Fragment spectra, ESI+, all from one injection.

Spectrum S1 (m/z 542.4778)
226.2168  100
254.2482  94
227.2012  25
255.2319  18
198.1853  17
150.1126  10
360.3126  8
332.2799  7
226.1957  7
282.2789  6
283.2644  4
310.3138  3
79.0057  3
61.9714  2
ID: Composition C32H64NO5+; not identified further. Retention 7.7 min.
Annotated peaks: 150.1126 C6H16NO3+ | 198.1853 C12H24NO+ | 226.2168 C14H28NO+ | 227.2012 C14H27O2+ | 254.2482 C16H32NO+ | 255.2319 C16H31O2+ | 282.2789 C18H36NO+ | 283.2644 C18H35O2+ | 332.2799 C18H38NO4+ | 360.3126 C20H42NO4+

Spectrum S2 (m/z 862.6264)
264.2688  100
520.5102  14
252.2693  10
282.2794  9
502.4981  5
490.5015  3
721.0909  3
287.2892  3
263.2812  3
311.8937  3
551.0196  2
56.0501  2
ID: [M+H]+ of C46H87NO13. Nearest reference: Hex2Cer 18:1;O2/16:0; the fit is partial. Retention 7.6 min.
Annotated peaks: 252.2693 C17H34N+ | 264.2688 C18H34N+ | 282.2794 C18H36NO+ | 502.4981 C34H64NO+ | 520.5102 C34H66NO2+

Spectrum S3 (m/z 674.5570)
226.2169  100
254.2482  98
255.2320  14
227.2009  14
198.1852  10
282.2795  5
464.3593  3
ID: The ion is best explained as C38H76NO8+. Retention 7.6 min.
Annotated peaks: 198.1852 C12H24NO+ | 226.2169 C14H28NO+ | 227.2009 C14H27O2+ | 254.2482 C16H32NO+ | 255.2320 C16H31O2+ | 282.2795 C18H36NO+

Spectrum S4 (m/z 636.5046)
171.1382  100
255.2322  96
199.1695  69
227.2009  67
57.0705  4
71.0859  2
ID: Ion C34H70NO9+, likely [M+NH4]+ of C34H66O9; structure open. Retention 7.4 min.
Candidates for C34H66O9 [M+NH4]+, with the chance of each: 20% CCCCCCCCCCCCCC(=O)OCCOCCOCCOCCOCCOCCOC(=O)CCCCCCC (in silico) | 3% CCCCCCCCCCCC(=O)OCCOCCOCCOCCOCCOCCOC(=O)CCCCCCCCC | 77% not listed
Annotated peaks: 57.0705 C4H9+ | 171.1382 C10H19O2+ | 199.1695 C12H23O2+ | 227.2009 C14H27O2+ | 255.2322 C16H31O2+

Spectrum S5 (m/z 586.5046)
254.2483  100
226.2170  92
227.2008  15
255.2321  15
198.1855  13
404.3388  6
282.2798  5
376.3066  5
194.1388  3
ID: Composition C34H68NO6+; not identified further. Retention 7.7 min.
Annotated peaks: 198.1855 C12H24NO+ | 226.2170 C14H28NO+ | 227.2008 C14H27O2+ | 254.2483 C16H32NO+ | 255.2321 C16H31O2+ | 282.2798 C18H36NO+ | 376.3066 C20H42NO5+ | 404.3388 C22H46NO5+

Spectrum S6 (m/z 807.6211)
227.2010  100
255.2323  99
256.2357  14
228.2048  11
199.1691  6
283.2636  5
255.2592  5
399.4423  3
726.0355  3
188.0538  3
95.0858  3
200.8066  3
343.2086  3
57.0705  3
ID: Unknown. Retention 7.8 min.

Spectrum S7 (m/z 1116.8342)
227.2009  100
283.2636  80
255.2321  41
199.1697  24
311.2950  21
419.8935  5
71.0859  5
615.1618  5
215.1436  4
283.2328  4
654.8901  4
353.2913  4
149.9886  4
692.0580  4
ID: Unknown. Retention 8.0 min.

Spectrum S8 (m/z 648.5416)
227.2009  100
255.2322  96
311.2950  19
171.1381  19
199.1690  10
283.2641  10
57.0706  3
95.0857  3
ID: Formula only (level 4): ion C36H74NO8+; adduct uncertain. Retention 7.9 min.
Annotated peaks: 171.1381 C10H19O2+ | 199.1690 C12H23O2+ | 227.2009 C14H27O2+ | 255.2322 C16H31O2+ | 283.2641 C18H35O2+ | 311.2950 C20H39O2+

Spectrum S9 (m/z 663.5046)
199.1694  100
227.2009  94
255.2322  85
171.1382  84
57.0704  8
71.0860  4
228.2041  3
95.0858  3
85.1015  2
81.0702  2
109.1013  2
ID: Composition C36H71O10+; not identified further. This ion alone may not settle the call. Retention 7.4 min.
Annotated peaks: 57.0704 C4H9+ | 171.1382 C10H19O2+ | 199.1694 C12H23O2+ | 227.2009 C14H27O2+ | 255.2322 C16H31O2+

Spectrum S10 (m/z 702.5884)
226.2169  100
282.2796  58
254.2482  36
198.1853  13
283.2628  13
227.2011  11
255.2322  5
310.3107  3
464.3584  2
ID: C40H80NO8+ fits the precursor and fragments; [M+H]+ of C40H79NO8. Structure not assigned. Retention 8.0 min.
Annotated peaks: 198.1853 C12H24NO+ | 226.2169 C14H28NO+ | 227.2011 C14H27O2+ | 254.2482 C16H32NO+ | 255.2322 C16H31O2+ | 282.2796 C18H36NO+ | 283.2628 C18H35O2+

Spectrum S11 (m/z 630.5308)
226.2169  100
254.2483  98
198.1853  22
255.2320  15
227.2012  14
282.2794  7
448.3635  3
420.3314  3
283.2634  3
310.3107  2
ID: Level 4: C36H72NO7+. Retention 7.7 min.
Annotated peaks: 198.1853 C12H24NO+ | 226.2169 C14H28NO+ | 227.2012 C14H27O2+ | 254.2483 C16H32NO+ | 255.2320 C16H31O2+ | 282.2794 C18H36NO+

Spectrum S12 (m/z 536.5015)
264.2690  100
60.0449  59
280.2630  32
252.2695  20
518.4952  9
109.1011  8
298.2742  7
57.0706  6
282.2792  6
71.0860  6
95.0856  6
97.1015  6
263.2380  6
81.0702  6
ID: Cer 18:1;O2/16:1, C34H65NO3, [M+H]+; ceramide by its class-specific fragments. Retention 7.7 min.
Annotated peaks: 57.0706 C4H9+ | 60.0449 C2H6NO+ | 71.0860 C5H11+ | 81.0702 C6H9+ | 95.0856 C7H11+ | 97.1015 C7H13+ | 109.1011 C8H13+ | 252.2695 C17H34N+ | 263.2380 C18H31O+ | 264.2690 C18H34N+ | 280.2630 C18H34NO+ | 282.2792 C18H36NO+ | 298.2742 C18H36NO2+ | 518.4952 C34H64NO2+ (loss of H2O)

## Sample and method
Source: Homo sapiens
Instrument: Q Exactive
Study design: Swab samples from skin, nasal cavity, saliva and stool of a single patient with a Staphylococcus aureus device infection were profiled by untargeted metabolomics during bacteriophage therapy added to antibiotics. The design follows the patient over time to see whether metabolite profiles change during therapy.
Material: saliva swab
Extract: methanol-water (4:1)
Clinical group: Staphylococcus aureus device infection
Time: day 18
Method: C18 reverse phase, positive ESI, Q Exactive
Treatment: bacteriophage therapy with antibiotics
Dataset: Bacteriophage
Keywords: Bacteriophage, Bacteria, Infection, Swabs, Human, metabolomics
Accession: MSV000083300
